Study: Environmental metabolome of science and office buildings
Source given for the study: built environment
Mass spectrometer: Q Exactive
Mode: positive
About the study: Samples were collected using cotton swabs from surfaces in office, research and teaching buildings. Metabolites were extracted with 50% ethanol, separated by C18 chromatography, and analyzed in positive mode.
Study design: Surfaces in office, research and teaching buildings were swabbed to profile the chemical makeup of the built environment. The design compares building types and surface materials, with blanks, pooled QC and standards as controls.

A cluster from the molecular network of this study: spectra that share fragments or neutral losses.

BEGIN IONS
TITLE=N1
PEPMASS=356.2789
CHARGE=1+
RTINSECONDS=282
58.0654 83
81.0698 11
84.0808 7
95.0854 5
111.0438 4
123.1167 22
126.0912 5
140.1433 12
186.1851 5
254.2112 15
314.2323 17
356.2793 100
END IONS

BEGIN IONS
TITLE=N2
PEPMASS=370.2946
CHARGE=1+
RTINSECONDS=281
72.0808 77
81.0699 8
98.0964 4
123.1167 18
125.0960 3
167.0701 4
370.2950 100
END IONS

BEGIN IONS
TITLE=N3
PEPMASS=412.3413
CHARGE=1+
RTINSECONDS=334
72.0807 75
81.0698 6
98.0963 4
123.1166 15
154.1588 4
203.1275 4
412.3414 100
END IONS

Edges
N3 - N2: 42.0467 (+C3H6)
N2 - N1: 14.0157 (+CH2)

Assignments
N2: C21H39NO4, [M+H]+: Methyl 1,2,2,6,6-pentamethyl-4-piperidinyl sebacate or an isomer (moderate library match). COC(=O)CCCCCCCCC(=O)OC1CC(C)(C)N(C)C(C)(C)C1
N3: The ion is C24H46NO4+. Class: Fatty Acyls.
N1: The ion is C20H38NO4+.
